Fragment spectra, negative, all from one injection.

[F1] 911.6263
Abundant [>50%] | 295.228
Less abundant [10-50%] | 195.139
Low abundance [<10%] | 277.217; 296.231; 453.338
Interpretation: Unknown. Energy setting: 27.5.

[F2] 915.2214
Abundant [>50%] | 161.024 [C9H5O3-]; 269.046 [C15H9O5-]; 285.040 [C15H9O6-]
Less abundant [10-50%] | 71.014 [C3H3O2-]; 99.009 [C4H3O3-]; 133.030 [C8H5O2-]; 135.045 [C8H7O2-]; 179.035 [C9H7O4-]; 283.024; 299.020; 447.093 [C21H19O11-]; 645.169 [C27H33O18-]; 915.217 [C42H43O23- precursor]
Low abundance [<10%] | 85.030 [C4H5O2-]; 255.030; 284.033; 337.057 [C15H13O9-]; 753.188 [C33H37O20- (loss of C9H6O3)]
Interpretation: Composition C42H43O23-; not identified further. Energy setting: 27.5.

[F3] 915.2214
Abundant [>50%] | 161.024 [C9H5O3-]; 269.046 [C15H9O5-]; 285.040 [C15H9O6-]
Less abundant [10-50%] | 71.014 [C3H3O2-]; 99.009 [C4H3O3-]; 133.030 [C8H5O2-]; 135.045 [C8H7O2-]; 179.035 [C9H7O4-]; 283.024; 299.020; 447.093 [C21H19O11-]; 645.169 [C27H33O18-]; 915.217 [C42H43O23- precursor]
Low abundance [<10%] | 85.030 [C4H5O2-]; 255.030; 284.033; 337.057 [C15H13O9-]; 753.188 [C33H37O20- (loss of C9H6O3)]
Interpretation: Composition C42H43O23-; not identified further. Energy setting: 27.5.

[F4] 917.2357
Abundant [>50%] | 161.025 [C9H5O3-]; 285.041 [C15H9O6-]; 631.188 [C27H35O17-]
Less abundant [10-50%] | 133.030 [C8H5O2-]; 135.046 [C8H7O2-]; 179.035 [C9H7O4-]; 227.035 [C13H7O4-]; 229.051 [C13H9O4-]; 255.030; 284.033 [C15H8O6-•]; 529.156 [C23H29O14-]; 755.204 [C33H39O20- (loss of C9H6O3)]; 917.235 [C42H45O23- precursor]
Low abundance [<10%] | 221.046 [C11H9O5-]; 257.046 [C14H9O5-]; 281.067 [C13H13O7-]; 286.044; 571.168 [C25H31O15-]
Interpretation: Composition C42H45O23-; not identified further. Class: Flavonoids. Energy setting: 27.5.

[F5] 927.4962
Abundant [>50%] | 927.497 [C47H75O18- precursor]
Less abundant [10-50%] | 71.014 [C3H3O2-]; 85.030 [C4H5O2-]; 89.024 [C3H5O3-]; 101.025 [C4H5O3-]; 487.344 [C30H47O5-]; 619.386 [C35H55O9-]
Low abundance [<10%] | 73.030 [C3H5O2-]; 87.009 [C3H3O3-]; 113.025 [C5H5O3-]; 116.929; 119.035 [C4H7O4-]; 127.040 [C6H7O3-]; 131.035 [C5H7O4-]; 145.050 [C6H9O4-]; 439.321 [C29H43O3-]; 601.379 [C28H57O13-]; 765.448
Interpretation: Likely formula C47H76O18 ([M-H]-, ion C47H75O18-). Class: Prenol lipids. Energy setting: 27.5.

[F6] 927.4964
Abundant [>50%] | 927.496 [C47H75O18- precursor]
Less abundant [10-50%] | 71.014 [C3H3O2-]; 85.030 [C4H5O2-]; 89.025 [C3H5O3-]; 101.025 [C4H5O3-]; 487.346 [C30H47O5-]
Low abundance [<10%] | 73.030 [C3H5O2-]; 81.035 [C5H5O-]; 83.014 [C4H3O2-]; 96.960; 113.024 [C5H5O3-]; 116.929; 127.040 [C6H7O3-]; 131.035 [C5H7O4-]; 439.322 [C29H43O3-]; 601.373 [C35H53O8-]; 619.386 [C35H55O9-]; 765.446 [C41H65O13- (loss of C6H10O5)]
Interpretation: Likely formula C47H76O18 ([M-H]-, ion C47H75O18-). Energy setting: 27.5.

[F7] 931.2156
Abundant [>50%] | 285.041 [C15H9O6-]
Less abundant [10-50%] | 133.030 [C8H5O2-]; 161.025 [C9H5O3-]; 469.135 [C21H25O12-]; 755.183 [C36H35O18- (loss of C6H8O6)]
Low abundance [<10%] | 71.014 [C3H3O2-]; 73.030; 85.030 [C4H5O2-]; 113.025 [C5H5O3-]; 135.046 [C8H7O2-]; 151.003; 177.056; 179.035 [C9H7O4-]; 221.046; 229.051; 281.066; 286.044; 931.219 [C42H43O24- precursor]
Interpretation: Likely formula C42H44O24 ([M-H]-, ion C42H43O24-). Energy setting: 27.5.

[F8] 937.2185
Abundant [>50%] | 161.025 [C9H5O3-]; 285.041 [C15H9O6-]; 469.136
Less abundant [10-50%] | 133.030 [C8H5O2-]; 135.045 [C8H7O2-]; 179.035 [C9H7O4-]; 227.035 [C13H7O4-]; 255.030; 284.033 [C15H8O6-•]; 431.098; 613.231 [C32H37O12-]; 755.183; 901.238 [C42H45O22- (loss of HCl)]
Low abundance [<10%] | 73.030 [C3H5O2-]; 150.032; 165.056 [C9H9O3-]; 221.045 [C11H9O5-]; 256.035
Interpretation: Likely formula C42H46O22 ([M+Cl]-, ion C42H46ClO22-). Energy setting: 27.5.
Chance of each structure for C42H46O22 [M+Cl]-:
  CC1OC(Oc2cc(O)c3c(=O)c(OC4OC(C)C(O)C(OC5OC(COC(=O)C=Cc6ccc(O)c(O)c6)C(O)C(O)C5O)C4O)c(-c4ccc(O)cc4)oc3c2)C(O)C(O)C1O (0.10)
  CC1OC(Oc2cc(O)c3c(=O)c(OC4OC(COC(=O)C=Cc5ccc(O)c(O)c5)C(O)C(O)C4OC4OC(C)C(O)C(O)C4O)c(-c4ccc(O)cc4)oc3c2)C(O)C(O)C1O (0.06)
  none of these (0.84)

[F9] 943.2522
Abundant [>50%] | 161.025 [C9H5O3-]; 255.030; 284.033 [C15H8O6-•]; 285.041 [C15H9O6-]; 469.135 [C21H25O12-]
Less abundant [10-50%] | 133.030 [C8H5O2-]; 135.045 [C8H7O2-]; 179.035 [C9H7O4-]; 227.035 [C13H7O4-]; 473.109 [C23H21O11-]; 755.184 [C36H35O18- (loss of C8H12O5)]
Low abundance [<10%] | 73.030 [C3H5O2-]; 177.055; 221.046 [C11H9O5-]; 256.037; 281.067 [C13H13O7-]; 470.139; 943.252 [C44H47O23- precursor]
Interpretation: Composition C44H47O23-; not identified further. Class: Flavonoids. Energy setting: 27.5.

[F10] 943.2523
Abundant [>50%] | 161.025 [C9H5O3-]; 255.030; 285.041 [C15H9O6-]; 469.135 [C21H25O12-]
Less abundant [10-50%] | 133.030 [C8H5O2-]; 135.045 [C8H7O2-]; 179.035 [C9H7O4-]; 227.035 [C13H7O4-]; 284.033 [C15H8O6-•]; 473.109 [C23H21O11-]; 755.182 [C36H35O18- (loss of C8H12O5)]; 943.251 [C44H47O23- precursor]
Low abundance [<10%] | 73.030 [C3H5O2-]; 221.045 [C11H9O5-]; 256.038; 281.067 [C13H13O7-]; 283.025; 413.089 [C21H17O9-]
Interpretation: Composition C44H47O23-; not identified further. Class: Flavonoids. Energy setting: 27.5.

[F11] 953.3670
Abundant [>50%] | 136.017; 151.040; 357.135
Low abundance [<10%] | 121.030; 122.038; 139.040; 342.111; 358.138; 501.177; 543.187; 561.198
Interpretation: Unassigned. Energy setting: 27.5.

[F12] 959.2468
Abundant [>50%] | 271.025; 300.028 [C15H8O7-•]; 301.035 [C15H9O7-]; 959.247 [C44H47O24- precursor]
Less abundant [10-50%] | 133.030 [C8H5O2-]; 151.004; 161.024 [C9H5O3-]; 178.999; 243.030 [C13H7O5-]; 255.030; 299.019; 489.105 [C23H21O12-]; 771.176 [C36H35O19- (loss of C8H12O5)]; 797.214 [C35H41O21- (loss of C9H6O3)]
Low abundance [<10%] | 107.014; 226.027; 254.022; 469.137 [C21H25O12-]
Interpretation: Likely formula C44H48O24 ([M-H]-, ion C44H47O24-). Class: Flavonoids. Energy setting: 27.5.

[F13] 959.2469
Abundant [>50%] | 271.025; 300.028 [C15H8O7-•]; 301.035 [C15H9O7-]
Less abundant [10-50%] | 133.030 [C8H5O2-]; 151.004; 161.025 [C9H5O3-]; 243.030 [C13H7O5-]; 255.030; 299.020; 469.134 [C21H25O12-]; 489.105 [C23H21O12-]; 771.179 [C36H35O19- (loss of C8H12O5)]; 797.215 [C35H41O21- (loss of C9H6O3)]; 959.247 [C44H47O24- precursor]
Low abundance [<10%] | 107.014; 135.045 [C8H7O2-]; 178.999; 226.027
Interpretation: Likely formula C44H48O24 ([M-H]-, ion C44H47O24-). Energy setting: 27.5.

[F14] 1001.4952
Abundant [>50%] | 88.988 [C2HO4-]
Interpretation: Composition C49H77O21-; not identified further. Energy setting: 27.5.

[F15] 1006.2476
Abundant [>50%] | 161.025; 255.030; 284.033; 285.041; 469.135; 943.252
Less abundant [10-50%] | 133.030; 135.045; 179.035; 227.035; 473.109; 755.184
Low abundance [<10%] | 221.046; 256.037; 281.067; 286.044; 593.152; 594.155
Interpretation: Not annotated. Energy setting: 27.5.

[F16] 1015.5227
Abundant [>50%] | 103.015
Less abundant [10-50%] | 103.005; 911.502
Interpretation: Not annotated. Energy setting: 27.5.

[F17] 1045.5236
Abundant [>50%] | 985.502 [C49H77O20- (loss of C2H4O2)]
Less abundant [10-50%] | 85.030 [C4H5O2-]; 101.024 [C4H5O3-]; 925.479 [C47H73O18- (loss of C4H8O4)]
Low abundance [<10%] | 73.029 [C3H5O2-]; 83.014; 89.024 [C3H5O3-]; 95.014; 99.009; 113.025 [C5H5O3-]; 119.035; 161.046; 781.442; 823.453; 943.488 [C47H75O19- (loss of C4H6O3)]; 986.510
Interpretation: Likely formula C49H78O20 ([M+CH3COO]-, ion C51H81O22-). Energy setting: 27.5.

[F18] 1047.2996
Abundant [>50%] | 285.041 [C15H9O6-]
Less abundant [10-50%] | 593.152 [C27H29O15-]; 739.189 [C36H35O17-]
Low abundance [<10%] | 227.035; 229.051 [C13H9O4-]; 255.030; 257.046; 284.033; 453.141; 1047.299 [C48H55O26- precursor]
Interpretation: Likely formula C48H56O26 ([M-H]-, ion C48H55O26-). Class: Flavonoids. Energy setting: 27.5.

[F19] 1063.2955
Abundant [>50%] | 285.041 [C15H9O6-]; 755.183 [C36H35O18-]
Less abundant [10-50%] | 133.030 [C8H5O2-]; 161.025 [C9H5O3-]; 179.035 [C9H7O4-]; 227.035 [C13H7O4-]; 255.030; 284.033 [C15H8O6-•]; 469.136 [C21H25O12-]; 593.152 [C27H29O15-]; 1063.295 [C48H55O27- precursor]
Low abundance [<10%] | 135.045 [C8H7O2-]; 151.004; 221.046 [C11H9O5-]; 229.051 [C13H9O4-]; 257.046; 269.046 [C15H9O5-]; 281.067 [C13H13O7-]
Interpretation: Composition C48H55O27-; not identified further. Class: Flavonoids. Energy setting: 27.5.

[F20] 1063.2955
Abundant [>50%] | 285.041 [C15H9O6-]; 755.183 [C36H35O18-]
Less abundant [10-50%] | 133.030 [C8H5O2-]; 161.025 [C9H5O3-]; 179.035 [C9H7O4-]; 227.035 [C13H7O4-]; 255.030; 284.033 [C15H8O6-•]; 469.136 [C21H25O12-]; 593.152 [C27H29O15-]; 1063.295 [C48H55O27- precursor]
Low abundance [<10%] | 135.045 [C8H7O2-]; 151.004; 221.046 [C11H9O5-]; 229.051 [C13H9O4-]; 257.046; 269.046 [C15H9O5-]; 281.067 [C13H13O7-]
Interpretation: Composition C48H55O27-; not identified further. Energy setting: 27.5.

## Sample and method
Species named by the depositors: Clematis chinensis
Instrument: Q Exactive
Title: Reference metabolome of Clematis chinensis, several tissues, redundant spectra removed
